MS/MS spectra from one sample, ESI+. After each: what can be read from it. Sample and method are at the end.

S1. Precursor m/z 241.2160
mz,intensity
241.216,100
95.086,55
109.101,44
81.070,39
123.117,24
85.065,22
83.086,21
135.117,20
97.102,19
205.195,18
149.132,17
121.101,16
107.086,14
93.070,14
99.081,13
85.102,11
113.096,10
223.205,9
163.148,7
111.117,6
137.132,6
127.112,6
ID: Ion formula C15H29O2+; adduct and structure open. Confidence 1.00. RT = 5.3 min.
Assigned peaks: 81.070 C6H9+ loss of C9H20O2 | 83.086 C6H11+ loss of C9H18O2 | 85.065 C5H9O+ loss of C10H20O | 85.102 C6H13+ loss of C9H16O2 | 93.070 C7H9+ loss of C8H20O2 | 95.086 C7H11+ loss of C8H18O2 | 97.102 C7H13+ loss of C8H16O2 | 99.081 C6H11O+ loss of C9H18O | 107.086 C8H11+ loss of C7H18O2 | 109.101 C8H13+ loss of C7H16O2 | 111.117 C8H15+ loss of C7H14O2 | 113.096 C7H13O+ loss of C8H16O | 123.117 C9H15+ loss of C6H14O2 | 127.112 C8H15O+ loss of C7H14O | 137.132 C10H17+ loss of C5H12O2 | 163.148 C12H19+ loss of C3H10O2 | 205.195 C15H25+ loss of 2 H2O | 223.205 C15H27O+ loss of H2O | 241.216 C15H29O2+ precursor

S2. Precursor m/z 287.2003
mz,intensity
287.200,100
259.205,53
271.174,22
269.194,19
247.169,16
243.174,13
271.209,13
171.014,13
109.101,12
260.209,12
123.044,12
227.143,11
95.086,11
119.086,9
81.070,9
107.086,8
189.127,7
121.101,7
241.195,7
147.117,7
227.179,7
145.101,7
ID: Ion formula C19H27O2+; adduct and structure open. Confidence 0.99. RT = 5.0 min.
Assigned peaks: 81.070 C6H9+ | 95.086 C7H11+ loss of C12H16O2 | 107.086 C8H11+ loss of C11H16O2 | 109.101 C8H13+ loss of C11H14O2 | 119.086 C9H11+ loss of C10H16O2 | 123.044 C7H7O2+ loss of C12H20 | 145.101 C11H13+ loss of C8H14O2 | 147.117 C11H15+ loss of C8H12O2 | 189.127 C13H17O+ loss of C6H10O | 227.143 C16H19O+ loss of C3H8O | 241.195 C18H25+ loss of CH2O2 | 247.169 C16H23O2+ loss of C3H4 | 259.205 C18H27O+ loss of CO | 287.200 C19H27O2+ precursor

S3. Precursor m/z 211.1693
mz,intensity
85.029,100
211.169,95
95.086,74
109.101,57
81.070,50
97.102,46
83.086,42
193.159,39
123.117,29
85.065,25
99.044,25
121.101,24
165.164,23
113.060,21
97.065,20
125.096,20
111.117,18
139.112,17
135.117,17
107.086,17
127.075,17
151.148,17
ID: Ion formula C13H23O2+; adduct and structure open. Confidence 0.99. RT = 5.1 min.
Assigned peaks: 81.070 C6H9+ loss of C7H14O2 | 83.086 C6H11+ loss of C7H12O2 | 85.029 C4H5O2+ loss of C9H18 | 85.065 C5H9O+ loss of C8H14O | 95.086 C7H11+ loss of C6H12O2 | 97.065 C6H9O+ loss of C7H14O | 97.102 C7H13+ loss of C6H10O2 | 99.044 C5H7O2+ loss of C8H16 | 107.086 C8H11+ loss of C5H12O2 | 109.101 C8H13+ loss of C5H10O2 | 111.117 C8H15+ loss of C5H8O2 | 113.060 C6H9O2+ loss of C7H14 | 123.117 C9H15+ loss of C4H8O2 | 125.096 C8H13O+ loss of C5H10O | 127.075 C7H11O2+ loss of C6H12 | 135.117 C10H15+ loss of C3H8O2 | 139.112 C9H15O+ loss of C4H8O | 151.148 C11H19+ loss of C2H4O2 | 165.164 C12H21+ loss of CH2O2 | 193.159 C13H21O+ loss of H2O | 211.169 C13H23O2+ precursor

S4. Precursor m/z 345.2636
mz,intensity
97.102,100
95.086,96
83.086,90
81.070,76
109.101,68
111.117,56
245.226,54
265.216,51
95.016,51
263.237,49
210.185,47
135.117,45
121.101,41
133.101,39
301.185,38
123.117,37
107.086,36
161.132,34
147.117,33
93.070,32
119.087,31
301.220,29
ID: C19H37O5+; most likely C19H36O5 as [M+H]+. No structure assigned. Confidence 0.92. RT = 5.2 min.
Assigned peaks: 81.070 C6H9+ | 83.086 C6H11+ | 93.070 C7H9+ | 95.086 C7H11+ | 97.102 C7H13+ | 107.086 C8H11+ | 109.101 C8H13+ | 111.117 C8H15+ | 123.117 C9H15+ | 133.101 C10H13+ | 135.117 C10H15+ | 147.117 C11H15+ loss of C8H22O5 | 161.132 C12H17+ loss of C7H20O5 | 245.226 C18H29+ loss of CH8O5 | 263.237 C18H31O+ loss of CH6O4 | 265.216 C17H29O2+ loss of C2H8O3
Chance of each structure for C19H36O5 [M+H]+: bempedoic acid, CC(C)(CCCCCC(O)CCCCCC(C)(C)C(=O)O)C(=O)O 0.47 | none of these 0.53

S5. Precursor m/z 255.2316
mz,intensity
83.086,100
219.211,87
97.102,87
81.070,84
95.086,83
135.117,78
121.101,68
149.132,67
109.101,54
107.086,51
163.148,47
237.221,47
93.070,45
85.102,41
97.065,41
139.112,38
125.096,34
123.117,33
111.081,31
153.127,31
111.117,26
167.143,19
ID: Ion formula C16H31O2+; adduct and structure open. Confidence 1.00. RT = 5.2 min.
Assigned peaks: 81.070 C6H9+ loss of C10H22O2 | 83.086 C6H11+ loss of C10H20O2 | 85.102 C6H13+ loss of C10H18O2 | 93.070 C7H9+ loss of C9H22O2 | 95.086 C7H11+ loss of C9H20O2 | 97.065 C6H9O+ loss of C10H22O | 97.102 C7H13+ loss of C9H18O2 | 107.086 C8H11+ loss of C8H20O2 | 109.101 C8H13+ loss of C8H18O2 | 111.081 C7H11O+ loss of C9H20O | 111.117 C8H15+ loss of C8H16O2 | 123.117 C9H15+ loss of C7H16O2 | 125.096 C8H13O+ loss of C8H18O | 135.117 C10H15+ loss of C6H16O2 | 139.112 C9H15O+ loss of C7H16O | 153.127 C10H17O+ loss of C6H14O | 167.143 C11H19O+ loss of C5H12O | 219.211 C16H27+ loss of 2 H2O | 237.221 C16H29O+ loss of H2O

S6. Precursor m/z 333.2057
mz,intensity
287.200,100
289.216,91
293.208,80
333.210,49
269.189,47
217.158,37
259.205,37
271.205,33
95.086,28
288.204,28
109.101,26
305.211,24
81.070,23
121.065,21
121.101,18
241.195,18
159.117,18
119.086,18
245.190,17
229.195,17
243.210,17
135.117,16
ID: C20H29O4+; most likely C20H28O4 as [M+H]+. No structure assigned. Confidence 0.92. RT = 5.3 min.
Assigned peaks: 81.070 C6H9+ | 95.086 C7H11+ | 109.101 C8H13+ | 119.086 C9H11+ | 121.065 C8H9O+ | 135.117 C10H15+ loss of C10H14O4 | 159.117 C12H15+ loss of C8H14O4 | 217.158 C15H21O+ loss of C5H8O3 | 229.195 C17H25+ loss of C3H4O4 | 241.195 C18H25+ loss of C2H4O4 | 243.210 C18H27+ loss of C2H2O4 | 245.190 C17H25O+ loss of C3H4O3 | 259.205 C18H27O+ loss of C2H2O3 | 271.205 C19H27O+ loss of CH2O3 | 287.200 C19H27O2+ loss of CH2O2 | 305.211 C19H29O3+ loss of CO | 333.210 C20H29O4+ precursor

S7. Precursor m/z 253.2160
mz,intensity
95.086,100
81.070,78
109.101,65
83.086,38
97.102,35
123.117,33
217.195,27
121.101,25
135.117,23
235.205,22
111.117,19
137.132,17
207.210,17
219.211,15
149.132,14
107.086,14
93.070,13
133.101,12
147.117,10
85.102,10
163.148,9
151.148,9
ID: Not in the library, but it fragments like FA 20:2 offset by -56.0626 = -C4H8. 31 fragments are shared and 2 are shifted. Formula C16H28O2, [M+H]+. Reads as C4H8 fewer (shorter chain). The link is tentative. RT = 5.4 min.
Assigned peaks: 81.070 C6H9+ loss of C10H20O2 | 83.086 C6H11+ loss of C10H18O2 | 85.102 C6H13+ loss of C10H16O2 | 93.070 C7H9+ loss of C9H20O2 | 95.086 C7H11+ loss of C9H18O2 | 97.102 C7H13+ loss of C9H16O2 | 107.086 C8H11+ loss of C8H18O2 | 109.101 C8H13+ loss of C8H16O2 | 111.117 C8H15+ loss of C8H14O2 | 123.117 C9H15+ loss of C7H14O2 | 133.101 C10H13+ loss of C6H16O2 | 135.117 C10H15+ loss of C6H14O2 | 137.132 C10H17+ loss of C6H12O2 | 149.132 C11H17+ loss of C5H12O2 | 151.148 C11H19+ loss of C5H10O2 | 163.148 C12H19+ loss of C4H10O2 | 217.195 C16H25+ loss of 2 H2O | 235.205 C16H27O+ loss of H2O

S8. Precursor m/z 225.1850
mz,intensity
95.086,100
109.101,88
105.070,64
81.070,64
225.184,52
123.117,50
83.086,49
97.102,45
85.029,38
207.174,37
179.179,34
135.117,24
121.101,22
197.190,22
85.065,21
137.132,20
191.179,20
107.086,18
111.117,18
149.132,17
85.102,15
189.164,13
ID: Ion formula C14H25O2+; adduct and structure open. Confidence 0.99. RT = 5.2 min.
Assigned peaks: 81.070 C6H9+ loss of C8H16O2 | 83.086 C6H11+ loss of C8H14O2 | 85.029 C4H5O2+ loss of C10H20 | 85.065 C5H9O+ loss of C9H16O | 85.102 C6H13+ loss of C8H12O2 | 95.086 C7H11+ loss of C7H14O2 | 97.102 C7H13+ loss of C7H12O2 | 105.070 C8H9+ loss of C6H16O2 | 107.086 C8H11+ loss of C6H14O2 | 109.101 C8H13+ loss of C6H12O2 | 111.117 C8H15+ loss of C6H10O2 | 123.117 C9H15+ loss of C5H10O2 | 135.117 C10H15+ loss of C4H10O2 | 137.132 C10H17+ loss of C4H8O2 | 149.132 C11H17+ loss of C3H8O2 | 179.179 C13H23+ loss of CH2O2 | 189.164 C14H21+ loss of 2 H2O | 197.190 C13H25O+ loss of CO | 207.174 C14H23O+ loss of H2O | 225.184 C14H25O2+ precursor

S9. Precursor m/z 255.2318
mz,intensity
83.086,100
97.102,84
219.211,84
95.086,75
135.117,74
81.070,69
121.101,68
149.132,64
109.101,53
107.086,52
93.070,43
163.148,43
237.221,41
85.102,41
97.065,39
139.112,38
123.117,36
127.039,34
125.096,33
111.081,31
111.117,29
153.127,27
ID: Ion formula C16H31O2+; adduct and structure open. Likely class: Fatty Acyls. Confidence 1.00. RT = 5.2 min.
Assigned peaks: 81.070 C6H9+ loss of C10H22O2 | 83.086 C6H11+ loss of C10H20O2 | 85.102 C6H13+ loss of C10H18O2 | 93.070 C7H9+ loss of C9H22O2 | 95.086 C7H11+ loss of C9H20O2 | 97.065 C6H9O+ loss of C10H22O | 97.102 C7H13+ loss of C9H18O2 | 107.086 C8H11+ loss of C8H20O2 | 109.101 C8H13+ loss of C8H18O2 | 111.081 C7H11O+ loss of C9H20O | 111.117 C8H15+ loss of C8H16O2 | 123.117 C9H15+ loss of C7H16O2 | 125.096 C8H13O+ loss of C8H18O | 135.117 C10H15+ loss of C6H16O2 | 139.112 C9H15O+ loss of C7H16O | 153.127 C10H17O+ loss of C6H14O | 219.211 C16H27+ loss of 2 H2O | 237.221 C16H29O+ loss of H2O

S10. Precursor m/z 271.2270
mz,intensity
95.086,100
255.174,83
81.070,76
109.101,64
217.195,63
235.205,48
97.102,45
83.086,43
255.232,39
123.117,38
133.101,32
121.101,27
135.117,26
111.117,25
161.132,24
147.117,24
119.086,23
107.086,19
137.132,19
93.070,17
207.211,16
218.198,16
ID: C16H31O3+; most likely C16H30O3 as [M+H]+. No structure assigned. Confidence 0.93. RT = 5.4 min.
Assigned peaks: 81.070 C6H9+ loss of C10H22O3 | 83.086 C6H11+ loss of C10H20O3 | 93.070 C7H9+ loss of C9H22O3 | 95.086 C7H11+ loss of C9H20O3 | 97.102 C7H13+ loss of C9H18O3 | 107.086 C8H11+ loss of C8H20O3 | 109.101 C8H13+ loss of C8H18O3 | 111.117 C8H15+ loss of C8H16O3 | 119.086 C9H11+ loss of C7H20O3 | 123.117 C9H15+ loss of C7H16O3 | 133.101 C10H13+ loss of C6H18O3 | 135.117 C10H15+ loss of C6H16O3 | 137.132 C10H17+ loss of C6H14O3 | 147.117 C11H15+ loss of C5H16O3 | 207.211 C15H27+ loss of CH2O2 + H2O | 217.195 C16H25+ loss of 3 H2O | 235.205 C16H27O+ loss of 2 H2O

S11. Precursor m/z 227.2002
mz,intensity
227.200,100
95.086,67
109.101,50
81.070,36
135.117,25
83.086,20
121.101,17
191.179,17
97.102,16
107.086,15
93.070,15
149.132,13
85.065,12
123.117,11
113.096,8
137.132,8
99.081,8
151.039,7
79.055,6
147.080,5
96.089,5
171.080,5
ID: Ion formula C14H27O2+; adduct and structure open. Confidence 1.00. RT = 5.1 min.
Assigned peaks: 79.055 C6H7+ loss of C8H20O2 | 81.070 C6H9+ loss of C8H18O2 | 83.086 C6H11+ loss of C8H16O2 | 85.065 C5H9O+ loss of C9H18O | 93.070 C7H9+ loss of C7H18O2 | 95.086 C7H11+ loss of C7H16O2 | 97.102 C7H13+ loss of C7H14O2 | 99.081 C6H11O+ loss of C8H16O | 107.086 C8H11+ loss of C6H16O2 | 109.101 C8H13+ loss of C6H14O2 | 113.096 C7H13O+ loss of C7H14O | 123.117 C9H15+ loss of C5H12O2 | 137.132 C10H17+ loss of C4H10O2 | 149.132 C11H17+ loss of C3H10O2 | 191.179 C14H23+ loss of 2 H2O | 227.200 C14H27O2+ precursor

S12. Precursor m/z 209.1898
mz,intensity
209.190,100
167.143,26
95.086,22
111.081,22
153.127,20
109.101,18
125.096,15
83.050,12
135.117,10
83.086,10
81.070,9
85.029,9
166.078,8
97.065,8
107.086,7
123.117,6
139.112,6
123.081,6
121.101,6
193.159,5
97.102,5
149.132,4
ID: Ion formula C14H25O+; adduct and structure open. Confidence 1.00. RT = 5.3 min.
Assigned peaks: 81.070 C6H9+ loss of C8H16O | 83.050 C5H7O+ loss of C9H18 | 83.086 C6H11+ loss of C8H14O | 95.086 C7H11+ loss of C7H14O | 97.065 C6H9O+ loss of C8H16 | 97.102 C7H13+ loss of C7H12O | 107.086 C8H11+ loss of C6H14O | 109.101 C8H13+ loss of C6H12O | 111.081 C7H11O+ loss of C7H14 | 123.081 C8H11O+ loss of C6H14 | 123.117 C9H15+ loss of C5H10O | 125.096 C8H13O+ loss of C6H12 | 135.117 C10H15+ loss of C4H10O | 139.112 C9H15O+ loss of C5H10 | 149.132 C11H17+ loss of C3H8O | 153.127 C10H17O+ loss of C4H8 | 167.143 C11H19O+ loss of C3H6 | 193.159 C13H21O+ loss of CH4 | 209.190 C14H25O+ precursor

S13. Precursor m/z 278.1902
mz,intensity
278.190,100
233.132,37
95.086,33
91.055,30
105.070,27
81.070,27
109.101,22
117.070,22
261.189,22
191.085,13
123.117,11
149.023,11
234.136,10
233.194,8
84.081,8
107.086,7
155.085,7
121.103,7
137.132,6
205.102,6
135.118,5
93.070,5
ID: Ion formula C20H24N+; adduct and structure open. Likely class: Dibenzocycloheptenes. Confidence 1.00. RT = 5.0 min.
Assigned peaks: 81.070 C6H9+ loss of C14H15N | 84.081 C5H10N+ loss of C15H14 | 91.055 C7H7+ loss of C13H17N | 93.070 C7H9+ loss of C13H15N | 95.086 C7H11+ loss of C13H13N | 105.070 C8H9+ loss of C12H15N | 107.086 C8H11+ loss of C12H13N | 109.101 C8H13+ loss of C12H11N | 117.070 C9H9+ loss of C11H15N | 123.117 C9H15+ loss of C11H9N | 137.132 C10H17+ loss of C10H7N | 155.085 C12H11+ loss of C8H13N | 191.085 C15H11+ loss of C5H13N | 205.102 C16H13+ loss of C4H11N | 233.132 C18H17+ loss of C2H7N | 278.190 C20H24N+ precursor

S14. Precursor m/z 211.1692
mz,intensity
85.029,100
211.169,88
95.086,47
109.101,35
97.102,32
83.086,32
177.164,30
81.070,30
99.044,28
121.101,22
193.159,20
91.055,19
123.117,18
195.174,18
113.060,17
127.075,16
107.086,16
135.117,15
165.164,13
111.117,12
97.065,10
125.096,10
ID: C13H23O2+; most likely C13H22O2 as [M+H]+. No structure assigned. Confidence 0.75. RT = 5.2 min.
Assigned peaks: 81.070 C6H9+ loss of C7H14O2 | 83.086 C6H11+ loss of C7H12O2 | 85.029 C4H5O2+ loss of C9H18 | 91.055 C7H7+ loss of C6H16O2 | 95.086 C7H11+ loss of C6H12O2 | 97.065 C6H9O+ loss of C7H14O | 97.102 C7H13+ loss of C6H10O2 | 99.044 C5H7O2+ loss of C8H16 | 107.086 C8H11+ loss of C5H12O2 | 109.101 C8H13+ loss of C5H10O2 | 111.117 C8H15+ loss of C5H8O2 | 113.060 C6H9O2+ loss of C7H14 | 123.117 C9H15+ loss of C4H8O2 | 125.096 C8H13O+ loss of C5H10O | 127.075 C7H11O2+ loss of C6H12 | 135.117 C10H15+ loss of C3H8O2 | 165.164 C12H21+ loss of CH2O2 | 193.159 C13H21O+ loss of H2O | 211.169 C13H23O2+ precursor

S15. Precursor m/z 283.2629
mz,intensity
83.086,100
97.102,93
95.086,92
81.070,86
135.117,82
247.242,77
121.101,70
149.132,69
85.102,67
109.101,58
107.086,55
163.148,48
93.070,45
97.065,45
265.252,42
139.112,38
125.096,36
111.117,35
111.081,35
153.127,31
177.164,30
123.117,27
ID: Ion formula C18H35O2+; adduct and structure open. Likely class: Fatty Acyls. Confidence 1.00. RT = 5.5 min.
Assigned peaks: 81.070 C6H9+ | 83.086 C6H11+ | 85.102 C6H13+ loss of C12H22O2 | 93.070 C7H9+ loss of C11H26O2 | 95.086 C7H11+ loss of C11H24O2 | 97.065 C6H9O+ loss of C12H26O | 97.102 C7H13+ loss of C11H22O2 | 107.086 C8H11+ loss of C10H24O2 | 109.101 C8H13+ loss of C10H22O2 | 111.081 C7H11O+ loss of C11H24O | 111.117 C8H15+ loss of C10H20O2 | 123.117 C9H15+ loss of C9H20O2 | 125.096 C8H13O+ loss of C10H22O | 135.117 C10H15+ loss of C8H20O2 | 139.112 C9H15O+ loss of C9H20O | 149.132 C11H17+ loss of C7H18O2 | 153.127 C10H17O+ loss of C8H18O | 247.242 C18H31+ loss of 2 H2O | 265.252 C18H33O+ loss of H2O

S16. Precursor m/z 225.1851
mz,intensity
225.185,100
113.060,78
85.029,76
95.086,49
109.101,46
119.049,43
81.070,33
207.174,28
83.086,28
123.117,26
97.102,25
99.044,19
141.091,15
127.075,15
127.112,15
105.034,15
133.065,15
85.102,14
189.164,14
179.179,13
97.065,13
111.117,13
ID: Ion formula C14H25O2+; adduct and structure open. Confidence 0.99. RT = 5.3 min.
Assigned peaks: 81.070 C6H9+ loss of C8H16O2 | 83.086 C6H11+ loss of C8H14O2 | 85.029 C4H5O2+ loss of C10H20 | 85.102 C6H13+ loss of C8H12O2 | 95.086 C7H11+ loss of C7H14O2 | 97.065 C6H9O+ loss of C8H16O | 97.102 C7H13+ loss of C7H12O2 | 99.044 C5H7O2+ loss of C9H18 | 109.101 C8H13+ loss of C6H12O2 | 111.117 C8H15+ loss of C6H10O2 | 113.060 C6H9O2+ loss of C8H16 | 123.117 C9H15+ loss of C5H10O2 | 127.075 C7H11O2+ loss of C7H14 | 127.112 C8H15O+ loss of C6H10O | 141.091 C8H13O2+ loss of C6H12 | 179.179 C13H23+ loss of CH2O2 | 189.164 C14H21+ loss of 2 H2O | 207.174 C14H23O+ loss of H2O | 225.185 C14H25O2+ precursor

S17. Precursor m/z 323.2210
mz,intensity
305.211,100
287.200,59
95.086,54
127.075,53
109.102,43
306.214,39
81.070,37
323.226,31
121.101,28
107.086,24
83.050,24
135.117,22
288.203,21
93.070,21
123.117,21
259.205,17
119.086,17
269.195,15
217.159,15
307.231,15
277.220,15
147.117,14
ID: Ion formula C19H31O4+; adduct and structure open. Confidence 0.99. RT = 5.0 min.
Assigned peaks: 81.070 C6H9+ | 83.050 C5H7O+ | 93.070 C7H9+ | 95.086 C7H11+ | 107.086 C8H11+ | 109.102 C8H13+ | 119.086 C9H11+ | 123.117 C9H15+ | 127.075 C7H11O2+ loss of C12H20O2 | 135.117 C10H15+ loss of C9H16O4 | 147.117 C11H15+ loss of C8H16O4 | 217.159 C15H21O+ loss of C4H10O3 | 259.205 C18H27O+ loss of CH2O2 + H2O | 287.200 C19H27O2+ loss of 2 H2O | 305.211 C19H29O3+ loss of H2O | 323.226 C19H31O4+ precursor

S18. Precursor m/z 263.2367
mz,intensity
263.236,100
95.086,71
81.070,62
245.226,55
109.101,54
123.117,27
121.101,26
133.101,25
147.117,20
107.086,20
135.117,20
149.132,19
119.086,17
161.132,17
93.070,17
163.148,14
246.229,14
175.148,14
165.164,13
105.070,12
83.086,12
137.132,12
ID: Ion formula C18H31O+; adduct and structure open. Confidence 1.00. RT = 5.3 min.
Assigned peaks: 81.070 C6H9+ loss of C12H22O | 83.086 C6H11+ loss of C12H20O | 93.070 C7H9+ loss of C11H22O | 95.086 C7H11+ loss of C11H20O | 105.070 C8H9+ loss of C10H22O | 107.086 C8H11+ loss of C10H20O | 109.101 C8H13+ loss of C10H18O | 119.086 C9H11+ loss of C9H20O | 123.117 C9H15+ loss of C9H16O | 133.101 C10H13+ loss of C8H18O | 135.117 C10H15+ loss of C8H16O | 137.132 C10H17+ loss of C8H14O | 147.117 C11H15+ loss of C7H16O | 149.132 C11H17+ loss of C7H14O | 161.132 C12H17+ loss of C6H14O | 163.148 C12H19+ loss of C6H12O | 165.164 C12H21+ loss of C6H10O | 175.148 C13H19+ loss of C5H12O | 245.226 C18H29+ loss of H2O | 263.236 C18H31O+ precursor

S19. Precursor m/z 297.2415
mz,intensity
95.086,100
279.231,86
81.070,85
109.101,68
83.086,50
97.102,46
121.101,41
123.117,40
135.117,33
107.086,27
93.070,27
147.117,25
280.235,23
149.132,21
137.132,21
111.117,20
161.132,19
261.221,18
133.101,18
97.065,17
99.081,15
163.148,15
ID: Ion formula C18H33O3+; adduct and structure open. Confidence 1.00. RT = 5.4 min.
Assigned peaks: 81.070 C6H9+ | 83.086 C6H11+ | 93.070 C7H9+ | 95.086 C7H11+ | 97.065 C6H9O+ | 97.102 C7H13+ | 99.081 C6H11O+ loss of C12H22O2 | 107.086 C8H11+ loss of C10H22O3 | 109.101 C8H13+ loss of C10H20O3 | 111.117 C8H15+ loss of C10H18O3 | 123.117 C9H15+ loss of C9H18O3 | 133.101 C10H13+ loss of C8H20O3 | 135.117 C10H15+ loss of C8H18O3 | 137.132 C10H17+ loss of C8H16O3 | 147.117 C11H15+ loss of C7H18O3 | 149.132 C11H17+ loss of C7H16O3 | 161.132 C12H17+ loss of C6H16O3 | 163.148 C12H19+ loss of C6H14O3 | 261.221 C18H29O+ loss of 2 H2O | 279.231 C18H31O2+ loss of H2O

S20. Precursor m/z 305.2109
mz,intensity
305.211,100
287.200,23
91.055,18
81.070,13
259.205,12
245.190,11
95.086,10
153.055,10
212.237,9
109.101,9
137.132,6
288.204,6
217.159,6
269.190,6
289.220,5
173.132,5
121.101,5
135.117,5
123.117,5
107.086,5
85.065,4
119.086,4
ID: Ion formula C19H29O3+; adduct and structure open. Confidence 1.00. RT = 5.2 min.
Assigned peaks: 81.070 C6H9+ | 85.065 C5H9O+ | 91.055 C7H7+ | 95.086 C7H11+ | 107.086 C8H11+ loss of C11H18O3 | 109.101 C8H13+ loss of C11H16O3 | 119.086 C9H11+ loss of C10H18O3 | 123.117 C9H15+ loss of C10H14O3 | 135.117 C10H15+ loss of C9H14O3 | 137.132 C10H17+ loss of C9H12O3 | 153.055 C8H9O3+ loss of C11H20 | 173.132 C13H17+ loss of C6H12O3 | 217.159 C15H21O+ loss of C4H8O2 | 245.190 C17H25O+ loss of C2H4O2 | 259.205 C18H27O+ loss of CH2O2 | 269.190 C19H25O+ loss of 2 H2O | 287.200 C19H27O2+ loss of H2O | 305.211 C19H29O3+ precursor

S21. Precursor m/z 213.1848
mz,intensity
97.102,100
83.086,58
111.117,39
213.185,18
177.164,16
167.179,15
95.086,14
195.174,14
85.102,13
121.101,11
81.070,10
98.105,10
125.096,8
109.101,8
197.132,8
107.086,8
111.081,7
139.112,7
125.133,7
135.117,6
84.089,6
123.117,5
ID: [M+H]+ of C13H24O2. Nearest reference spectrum delta-Tridecalactone, CCCCCCCCC1CCCC(=O)O1; the fit is partial, so an isomer is as likely. RT = 5.2 min.
Assigned peaks: 81.070 C6H9+ loss of C7H16O2 | 83.086 C6H11+ loss of C7H14O2 | 85.102 C6H13+ loss of C7H12O2 | 95.086 C7H11+ loss of C6H14O2 | 97.102 C7H13+ loss of C6H12O2 | 107.086 C8H11+ loss of C5H14O2 | 109.101 C8H13+ loss of C5H12O2 | 111.117 C8H15+ loss of C5H10O2 | 123.117 C9H15+ loss of C4H10O2 | 125.096 C8H13O+ loss of C5H12O | 135.117 C10H15+ loss of C3H10O2 | 139.112 C9H15O+ loss of C4H10O | 177.164 C13H21+ loss of 2 H2O | 195.174 C13H23O+ loss of H2O | 213.185 C13H25O2+ precursor

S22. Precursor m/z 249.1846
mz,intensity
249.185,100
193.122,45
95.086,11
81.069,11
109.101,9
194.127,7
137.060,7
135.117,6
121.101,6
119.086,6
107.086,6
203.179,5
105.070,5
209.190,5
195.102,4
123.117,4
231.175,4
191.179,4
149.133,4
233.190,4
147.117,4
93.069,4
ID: C16H25O2+ fits the precursor and fragments; [M+H]+ of C16H24O2. Structure not assigned. RT = 5.3 min.
Assigned peaks: 81.069 C6H9+ loss of C10H16O2 | 93.069 C7H9+ loss of C9H16O2 | 95.086 C7H11+ loss of C9H14O2 | 105.070 C8H9+ loss of C8H16O2 | 107.086 C8H11+ loss of C8H14O2 | 109.101 C8H13+ loss of C8H12O2 | 119.086 C9H11+ loss of C7H14O2 | 123.117 C9H15+ loss of C7H10O2 | 135.117 C10H15+ loss of C6H10O2 | 137.060 C8H9O2+ loss of C8H16 | 147.117 C11H15+ loss of C5H10O2 | 149.133 C11H17+ loss of C5H8O2 | 191.179 C14H23+ loss of C2H2O2 | 193.122 C12H17O2+ loss of C4H8 | 203.179 C15H23+ loss of CH2O2 | 231.175 C16H23O+ loss of H2O | 249.185 C16H25O2+ precursor

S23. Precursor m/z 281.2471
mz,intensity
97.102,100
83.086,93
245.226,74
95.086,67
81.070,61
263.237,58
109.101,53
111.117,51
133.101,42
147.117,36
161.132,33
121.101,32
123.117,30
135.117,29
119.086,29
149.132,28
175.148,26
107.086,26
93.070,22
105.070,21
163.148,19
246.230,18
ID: Ion formula C18H33O2+; adduct and structure open. Likely class: Fatty Acyls. Confidence 1.00. RT = 5.3 min.
Assigned peaks: 81.070 C6H9+ | 83.086 C6H11+ loss of C12H22O2 | 93.070 C7H9+ loss of C11H24O2 | 95.086 C7H11+ loss of C11H22O2 | 97.102 C7H13+ loss of C11H20O2 | 105.070 C8H9+ loss of C10H24O2 | 107.086 C8H11+ loss of C10H22O2 | 109.101 C8H13+ loss of C10H20O2 | 111.117 C8H15+ loss of C10H18O2 | 119.086 C9H11+ loss of C9H22O2 | 123.117 C9H15+ loss of C9H18O2 | 133.101 C10H13+ loss of C8H20O2 | 135.117 C10H15+ loss of C8H18O2 | 147.117 C11H15+ loss of C7H18O2 | 149.132 C11H17+ loss of C7H16O2 | 163.148 C12H19+ loss of C6H14O2 | 245.226 C18H29+ loss of 2 H2O | 263.237 C18H31O+ loss of H2O

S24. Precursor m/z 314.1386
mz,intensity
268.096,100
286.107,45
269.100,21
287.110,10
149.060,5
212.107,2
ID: Coumarin 314, CCOC(=O)c1cc2cc3c4c(c2oc1=O)CCCN4CCC3; C18H19NO4, [M+H]+. No standard was run. Likely class: Coumarins and derivatives. Confidence 0.95. RT = 5.0 min.
Assigned peaks: 149.060 C9H9O2+ loss of C9H11NO2 | 268.096 C16H14NO3+ loss of C2H6O | 286.107 C16H16NO4+ loss of C2H4
Chance of each structure for C18H19NO4 [M+H]+: Coumarin 314, CCOC(=O)c1cc2cc3c4c(c2oc1=O)CCCN4CCC3 0.95 | none of these 0.05

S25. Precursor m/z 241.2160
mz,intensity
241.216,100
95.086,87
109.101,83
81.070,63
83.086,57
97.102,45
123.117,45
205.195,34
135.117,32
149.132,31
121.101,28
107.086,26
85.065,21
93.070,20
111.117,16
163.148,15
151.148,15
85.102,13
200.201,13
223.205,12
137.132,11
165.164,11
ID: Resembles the [M+H]+ spectrum of Lactobacillic acid (CCCCCCC1CC1CCCCCCCCCC(=O)O, m/z 297.2788); the precursor differs by -C4H8. (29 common, 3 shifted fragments) Ion C15H29O2+, neutral C15H28O2. Treat the relationship as a lead only. RT = 5.2 min.
Assigned peaks: 81.070 C6H9+ loss of C9H20O2 | 83.086 C6H11+ loss of C9H18O2 | 85.065 C5H9O+ loss of C10H20O | 85.102 C6H13+ loss of C9H16O2 | 93.070 C7H9+ loss of C8H20O2 | 95.086 C7H11+ loss of C8H18O2 | 97.102 C7H13+ loss of C8H16O2 | 107.086 C8H11+ loss of C7H18O2 | 109.101 C8H13+ loss of C7H16O2 | 111.117 C8H15+ loss of C7H14O2 | 123.117 C9H15+ loss of C6H14O2 | 137.132 C10H17+ loss of C5H12O2 | 151.148 C11H19+ loss of C4H10O2 | 163.148 C12H19+ loss of C3H10O2 | 165.164 C12H21+ loss of C3H8O2 | 205.195 C15H25+ loss of 2 H2O | 223.205 C15H27O+ loss of H2O | 241.216 C15H29O2+ precursor

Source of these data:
Instrument: Orbitrap (Q-Exactive)
Study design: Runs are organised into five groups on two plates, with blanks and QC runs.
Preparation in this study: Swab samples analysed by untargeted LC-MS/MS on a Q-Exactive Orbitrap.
This injection: run type: pooled QC
